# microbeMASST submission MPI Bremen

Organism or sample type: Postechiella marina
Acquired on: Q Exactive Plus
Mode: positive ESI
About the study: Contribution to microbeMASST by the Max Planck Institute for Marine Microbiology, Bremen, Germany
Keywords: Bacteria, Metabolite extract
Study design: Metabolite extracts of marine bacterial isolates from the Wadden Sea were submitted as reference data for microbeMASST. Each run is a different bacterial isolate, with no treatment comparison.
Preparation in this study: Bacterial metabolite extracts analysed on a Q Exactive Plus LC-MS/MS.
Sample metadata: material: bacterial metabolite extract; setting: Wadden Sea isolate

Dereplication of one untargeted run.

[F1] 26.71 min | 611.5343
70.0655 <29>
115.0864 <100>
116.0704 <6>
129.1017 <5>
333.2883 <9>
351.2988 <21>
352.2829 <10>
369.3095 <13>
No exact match. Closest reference: a known compound, CCCCCCCCCCCCCCC(=O)OC(CCCCCCC)CCCCCCC(=O)NC(CCCN)C(=O)O ([M+H]+ 597.5201), shifted by +14.0157 (+CH2). So [M+H]+ of C36H70N2O5. The formula is firmer than the structure.
Peak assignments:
  369.3095 = C21H41N2O3+
  352.2829 = C21H38NO3+
  351.2988 = C21H39N2O2+
  333.2883 = C21H37N2O+
  129.1017 = C6H13N2O+
  116.0704 = C5H10NO2+
  115.0864 = C5H11N2O+
  70.0655 = C4H8N+

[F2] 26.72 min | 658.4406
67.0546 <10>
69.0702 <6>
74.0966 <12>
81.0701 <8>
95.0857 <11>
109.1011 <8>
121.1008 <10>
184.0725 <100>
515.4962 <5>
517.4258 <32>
Ion formula C35H65NO8P+; adduct and structure open. Class: Glycerophospholipids.
Peak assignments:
  517.4258 = C33H57O4+
  184.0725 = C5H15NO4P+
  121.1008 = C9H13+
  109.1011 = C8H13+
  95.0857 = C7H11+
  81.0701 = C6H9+
  74.0966 = C4H12N+
  69.0702 = C5H9+
  67.0546 = C5H7+

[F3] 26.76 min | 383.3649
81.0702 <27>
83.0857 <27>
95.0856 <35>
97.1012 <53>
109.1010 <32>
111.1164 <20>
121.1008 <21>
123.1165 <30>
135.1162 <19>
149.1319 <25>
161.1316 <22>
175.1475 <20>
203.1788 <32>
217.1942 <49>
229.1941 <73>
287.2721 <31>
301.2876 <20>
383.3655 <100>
Ion formula C28H47+; adduct and structure open.
Peak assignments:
  383.3655 = C28H47+ (precursor)
  301.2876 = C22H37+ (loss of C6H10)
  287.2721 = C21H35+ (loss of C7H12)
  229.1941 = C17H25+
  217.1942 = C16H25+
  203.1788 = C15H23+
  175.1475 = C13H19+
  161.1316 = C12H17+
  149.1319 = C11H17+
  135.1162 = C10H15+
  123.1165 = C9H15+
  121.1008 = C9H13+
  111.1164 = C8H15+
  109.1010 = C8H13+
  97.1012 = C7H13+
  95.0856 = C7H11+
  83.0857 = C6H11+
  81.0702 = C6H9+

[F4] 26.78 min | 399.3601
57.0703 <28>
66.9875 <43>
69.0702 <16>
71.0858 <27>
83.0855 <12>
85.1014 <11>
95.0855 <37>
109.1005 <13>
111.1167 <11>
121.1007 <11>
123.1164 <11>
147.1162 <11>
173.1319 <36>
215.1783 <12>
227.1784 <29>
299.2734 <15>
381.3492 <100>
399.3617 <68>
Ion formula C28H47O+; adduct and structure open. Class: Steroids and steroid derivatives.
Peak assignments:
  399.3617 = C28H47O+ (precursor)
  381.3492 = C28H45+ (loss of H2O)
  299.2734 = C22H35+
  227.1784 = C17H23+
  215.1783 = C16H23+
  173.1319 = C13H17+
  147.1162 = C11H15+
  123.1164 = C9H15+
  121.1007 = C9H13+
  111.1167 = C8H15+
  109.1005 = C8H13+
  95.0855 = C7H11+
  85.1014 = C6H13+
  83.0855 = C6H11+
  71.0858 = C5H11+
  69.0702 = C5H9+
  57.0703 = C4H9+

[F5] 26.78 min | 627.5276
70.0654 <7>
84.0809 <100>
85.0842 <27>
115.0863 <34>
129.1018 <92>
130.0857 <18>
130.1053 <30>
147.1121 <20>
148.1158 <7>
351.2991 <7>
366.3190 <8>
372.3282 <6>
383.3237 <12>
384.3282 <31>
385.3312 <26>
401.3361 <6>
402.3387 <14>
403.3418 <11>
Ion C36H71N2O6+, likely [M+H]+ of C36H70N2O6; structure open. Class: Carboxylic acids and derivatives.
Peak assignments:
  403.3418 = C23H47O5+
  401.3361 = C22H45N2O4+
  385.3312 = C23H45O4+
  383.3237 = C22H43N2O3+
  351.2991 = C21H39N2O2+
  147.1121 = C6H15N2O2+
  130.0857 = C6H12NO2+
  129.1018 = C6H13N2O+
  115.0863 = C5H11N2O+
  84.0809 = C5H10N+
  70.0654 = C4H8N+

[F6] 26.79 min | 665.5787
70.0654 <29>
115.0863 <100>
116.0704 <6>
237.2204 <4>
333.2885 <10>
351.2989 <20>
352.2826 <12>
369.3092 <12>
Ion C40H77N2O5+, likely [M+H]+ of C40H76N2O5; structure open. Class: Carboxylic acids and derivatives.
Peak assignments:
  369.3092 = C21H41N2O3+
  352.2826 = C21H38NO3+
  351.2989 = C21H39N2O2+
  333.2885 = C21H37N2O+
  237.2204 = C16H29O+
  116.0704 = C5H10NO2+
  115.0863 = C5H11N2O+
  70.0654 = C4H8N+
Candidates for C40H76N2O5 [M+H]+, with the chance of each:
  CCCCCCCCCCCCCC(CC(=O)NC(CCCN)C(=O)O)OC(=O)CCCCCCCCCC1CC1CCCCCC (0.47)
  CCCCCCCCCC=CCCCCCCCC(=O)OC(CCCCCCCC)CCCCCCC(=O)NC(CCCN)C(=O)O (0.12)
  CCCCCCC=CCCCCCCCC(=O)OC(CCCCCCCCCC)CCCCCCCC(=O)NC(CCCN)C(=O)O (0.03)
  other (0.38)

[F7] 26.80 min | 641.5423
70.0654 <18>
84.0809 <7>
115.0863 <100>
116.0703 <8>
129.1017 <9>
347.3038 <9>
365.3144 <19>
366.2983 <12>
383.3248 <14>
Ion C37H73N2O6+, likely [M+H]+ of C37H72N2O6; structure open. Class: Carboxylic acids and derivatives.
Peak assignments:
  383.3248 = C22H43N2O3+
  366.2983 = C22H40NO3+
  365.3144 = C22H41N2O2+
  347.3038 = C22H39N2O+
  129.1017 = C6H13N2O+
  116.0703 = C5H10NO2+
  115.0863 = C5H11N2O+
  84.0809 = C5H10N+
  70.0654 = C4H8N+
Candidates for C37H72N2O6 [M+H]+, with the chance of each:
  CC(C)CCCCCCCCCCCC(CC(=O)NC(CCCN)C(=O)O)OC(=O)CC(O)CCCCCCCCCC(C)C (in silico) (0.12)
  CC(C)CCCCCCCCCCCC(O)CC(=O)NC(CCCN)C(=O)OC(CCCCCCCCCC(C)C)CC(=O)O (in silico) (0.04)
  other (0.84)

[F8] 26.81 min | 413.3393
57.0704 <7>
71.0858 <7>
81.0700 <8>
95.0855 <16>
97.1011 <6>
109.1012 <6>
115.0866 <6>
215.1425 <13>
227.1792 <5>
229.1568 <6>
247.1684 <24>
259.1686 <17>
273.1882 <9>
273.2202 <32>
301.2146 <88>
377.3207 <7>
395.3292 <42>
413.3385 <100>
Ion formula C28H45O2+; adduct and structure open.
Peak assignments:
  413.3385 = C28H45O2+ (precursor)
  395.3292 = C28H43O+ (loss of H2O)
  377.3207 = C28H41+ (loss of 2 H2O)
  301.2146 = C20H29O2+
  273.2202 = C19H29O+
  259.1686 = C17H23O2+
  247.1684 = C16H23O2+
  229.1568 = C16H21O+
  227.1792 = C17H23+
  215.1425 = C15H19O+
  109.1012 = C8H13+
  97.1011 = C7H13+
  95.0855 = C7H11+
  81.0700 = C6H9+
  71.0858 = C5H11+
  57.0704 = C4H9+

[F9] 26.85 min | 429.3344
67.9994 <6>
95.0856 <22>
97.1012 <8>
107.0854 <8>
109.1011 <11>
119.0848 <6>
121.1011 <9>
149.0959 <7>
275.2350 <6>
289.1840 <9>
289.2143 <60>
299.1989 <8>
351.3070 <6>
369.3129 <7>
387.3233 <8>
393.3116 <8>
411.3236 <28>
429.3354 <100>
Ion formula C28H45O3+; adduct and structure open.
Peak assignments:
  429.3354 = C28H45O3+ (precursor)
  411.3236 = C28H43O2+ (loss of H2O)
  387.3233 = C26H43O2+ (loss of C2H2O)
  369.3129 = C26H41O+ (loss of C2H4O2)
  299.1989 = C20H27O2+
  289.2143 = C19H29O2+
  275.2350 = C19H31O+
  149.0959 = C10H13O+
  121.1011 = C9H13+
  119.0848 = C9H11+
  109.1011 = C8H13+
  107.0854 = C8H11+
  97.1012 = C7H13+
  95.0856 = C7H11+

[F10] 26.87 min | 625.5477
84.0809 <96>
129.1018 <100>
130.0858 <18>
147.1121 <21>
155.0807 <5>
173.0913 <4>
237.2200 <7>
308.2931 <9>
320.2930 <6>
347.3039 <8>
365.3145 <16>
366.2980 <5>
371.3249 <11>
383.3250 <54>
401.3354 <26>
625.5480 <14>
Ion C37H73N2O5+, likely [M+H]+ of C37H72N2O5; structure open. Class: Carboxylic acids and derivatives.
Peak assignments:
  625.5480 = C37H73N2O5+ (precursor)
  401.3354 = C22H45N2O4+
  383.3250 = C22H43N2O3+
  371.3249 = C21H43N2O3+
  366.2980 = C22H40NO3+
  365.3145 = C22H41N2O2+
  320.2930 = C21H38NO+
  308.2931 = C20H38NO+
  237.2200 = C16H29O+
  173.0913 = C7H13N2O3+
  155.0807 = C7H11N2O2+
  147.1121 = C6H15N2O2+
  130.0858 = C6H12NO2+
  129.1018 = C6H13N2O+
  84.0809 = C5H10N+

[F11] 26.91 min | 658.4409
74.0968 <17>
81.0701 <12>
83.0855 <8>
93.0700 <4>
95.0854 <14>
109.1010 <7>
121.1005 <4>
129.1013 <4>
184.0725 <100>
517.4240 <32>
Ion formula C35H65NO8P+; adduct and structure open. Class: Glycerophospholipids.
Peak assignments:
  517.4240 = C33H57O4+
  184.0725 = C5H15NO4P+
  121.1005 = C9H13+
  109.1010 = C8H13+
  95.0854 = C7H11+
  93.0700 = C7H9+
  83.0855 = C6H11+
  81.0701 = C6H9+
  74.0968 = C4H12N+

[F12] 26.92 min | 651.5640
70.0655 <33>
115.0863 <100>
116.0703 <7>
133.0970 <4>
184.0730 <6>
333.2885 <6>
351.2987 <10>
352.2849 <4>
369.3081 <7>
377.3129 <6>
Ion C39H75N2O5+, likely [M+H]+ of C39H74N2O5; structure open. Class: Carboxylic acids and derivatives.
Peak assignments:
  369.3081 = C21H41N2O3+
  352.2849 = C21H38NO3+
  351.2987 = C21H39N2O2+
  333.2885 = C21H37N2O+
  133.0970 = C5H13N2O2+
  116.0703 = C5H10NO2+
  115.0863 = C5H11N2O+
  70.0655 = C4H8N+
Candidates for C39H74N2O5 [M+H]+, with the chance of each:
  CCCCCCCCC=CCCCCCCCC(=O)OC(CCCCCCCCCCCCC)CC(=O)NC(CCCN)C(=O)O (in silico) (0.09)
  CCCCCCCCC=CCCCCCCCC(=O)OC(CCCCCCCC)CCCCCCC(=O)NC(CCCN)C(=O)O (0.07)
  other (0.84)

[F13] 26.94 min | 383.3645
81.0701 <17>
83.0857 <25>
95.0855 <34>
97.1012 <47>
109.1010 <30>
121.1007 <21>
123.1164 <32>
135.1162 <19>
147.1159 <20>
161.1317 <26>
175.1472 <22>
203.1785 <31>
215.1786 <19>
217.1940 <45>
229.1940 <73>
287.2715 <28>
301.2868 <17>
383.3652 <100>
Ion formula C28H47+; adduct and structure open.
Peak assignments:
  383.3652 = C28H47+ (precursor)
  301.2868 = C22H37+ (loss of C6H10)
  287.2715 = C21H35+ (loss of C7H12)
  229.1940 = C17H25+
  217.1940 = C16H25+
  215.1786 = C16H23+
  203.1785 = C15H23+
  175.1472 = C13H19+
  161.1317 = C12H17+
  147.1159 = C11H15+
  135.1162 = C10H15+
  123.1164 = C9H15+
  121.1007 = C9H13+
  109.1010 = C8H13+
  97.1012 = C7H13+
  95.0855 = C7H11+
  83.0857 = C6H11+
  81.0701 = C6H9+

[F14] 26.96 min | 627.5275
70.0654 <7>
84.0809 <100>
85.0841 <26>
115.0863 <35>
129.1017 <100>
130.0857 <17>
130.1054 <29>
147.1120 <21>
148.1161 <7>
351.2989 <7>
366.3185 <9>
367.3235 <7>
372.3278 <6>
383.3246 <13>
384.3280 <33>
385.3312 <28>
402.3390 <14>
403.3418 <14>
Ion C36H71N2O6+, likely [M+H]+ of C36H70N2O6; structure open. Class: Carboxylic acids and derivatives.
Peak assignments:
  403.3418 = C23H47O5+
  385.3312 = C23H45O4+
  383.3246 = C22H43N2O3+
  351.2989 = C21H39N2O2+
  147.1120 = C6H15N2O2+
  130.0857 = C6H12NO2+
  129.1017 = C6H13N2O+
  115.0863 = C5H11N2O+
  84.0809 = C5H10N+
  70.0654 = C4H8N+

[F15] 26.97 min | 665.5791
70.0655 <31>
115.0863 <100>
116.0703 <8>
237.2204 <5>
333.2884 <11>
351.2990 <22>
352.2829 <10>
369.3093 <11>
Ion C40H77N2O5+, likely [M+H]+ of C40H76N2O5; structure open. Class: Carboxylic acids and derivatives.
Peak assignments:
  369.3093 = C21H41N2O3+
  352.2829 = C21H38NO3+
  351.2990 = C21H39N2O2+
  333.2884 = C21H37N2O+
  237.2204 = C16H29O+
  116.0703 = C5H10NO2+
  115.0863 = C5H11N2O+
  70.0655 = C4H8N+
Candidates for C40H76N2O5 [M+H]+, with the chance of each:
  CCCCCCCCCCCCCC(CC(=O)NC(CCCN)C(=O)O)OC(=O)CCCCCCCCCC1CC1CCCCCC (0.47)
  CCCCCCCCCC=CCCCCCCCC(=O)OC(CCCCCCCC)CCCCCCC(=O)NC(CCCN)C(=O)O (0.12)
  CCCCCCC=CCCCCCCCC(=O)OC(CCCCCCCCCC)CCCCCCCC(=O)NC(CCCN)C(=O)O (0.03)
  other (0.38)

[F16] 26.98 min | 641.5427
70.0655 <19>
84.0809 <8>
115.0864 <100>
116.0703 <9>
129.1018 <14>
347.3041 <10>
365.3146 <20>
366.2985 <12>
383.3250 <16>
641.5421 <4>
Ion C37H73N2O6+, likely [M+H]+ of C37H72N2O6; structure open. Class: Carboxylic acids and derivatives.
Peak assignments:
  641.5421 = C37H73N2O6+ (precursor)
  383.3250 = C22H43N2O3+
  366.2985 = C22H40NO3+
  365.3146 = C22H41N2O2+
  347.3041 = C22H39N2O+
  129.1018 = C6H13N2O+
  116.0703 = C5H10NO2+
  115.0864 = C5H11N2O+
  84.0809 = C5H10N+
  70.0655 = C4H8N+
Candidates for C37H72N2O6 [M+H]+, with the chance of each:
  CC(C)CCCCCCCCCCCC(CC(=O)NC(CCCN)C(=O)O)OC(=O)CC(O)CCCCCCCCCC(C)C (in silico) (0.12)
  CC(C)CCCCCCCCCCCC(O)CC(=O)NC(CCCN)C(=O)OC(CCCCCCCCCC(C)C)CC(=O)O (in silico) (0.04)
  other (0.84)

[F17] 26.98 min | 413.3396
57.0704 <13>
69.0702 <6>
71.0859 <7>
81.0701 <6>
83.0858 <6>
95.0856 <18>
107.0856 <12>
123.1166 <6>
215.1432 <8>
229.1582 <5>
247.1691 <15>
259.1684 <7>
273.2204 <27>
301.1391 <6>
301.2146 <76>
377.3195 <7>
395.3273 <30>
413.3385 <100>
Ion formula C28H45O2+; adduct and structure open.
Peak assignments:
  413.3385 = C28H45O2+ (precursor)
  377.3195 = C28H41+ (loss of 2 H2O)
  301.2146 = C20H29O2+
  273.2204 = C19H29O+
  259.1684 = C17H23O2+
  247.1691 = C16H23O2+
  229.1582 = C16H21O+
  215.1432 = C15H19O+
  123.1166 = C9H15+
  107.0856 = C8H11+
  95.0856 = C7H11+
  83.0858 = C6H11+
  81.0701 = C6H9+
  71.0859 = C5H11+
  69.0702 = C5H9+
  57.0704 = C4H9+
Candidates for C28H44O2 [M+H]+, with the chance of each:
  CC(C)CCCC(C)C1CCC2C3CC(=O)C45CC4C(=O)CCC5(C)C3CCC12C (0.10)
  other (0.90)

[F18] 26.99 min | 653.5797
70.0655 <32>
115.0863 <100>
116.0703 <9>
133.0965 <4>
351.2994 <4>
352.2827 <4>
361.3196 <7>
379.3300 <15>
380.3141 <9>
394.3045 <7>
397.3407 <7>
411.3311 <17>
Ion C39H77N2O5+, likely [M+H]+ of C39H76N2O5; structure open. Class: Carboxylic acids and derivatives.
Peak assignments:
  397.3407 = C23H45N2O3+
  380.3141 = C23H42NO3+
  379.3300 = C23H43N2O2+
  352.2827 = C21H38NO3+
  351.2994 = C21H39N2O2+
  133.0965 = C5H13N2O2+
  116.0703 = C5H10NO2+
  115.0863 = C5H11N2O+
  70.0655 = C4H8N+
Candidates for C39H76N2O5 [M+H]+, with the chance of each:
  CCCCCCCCCCCCCCCC(=O)OC(CCCCCCCCCCCCCCC)CC(=O)NC(CCCN)C(=O)O (0.45)
  other (0.55)
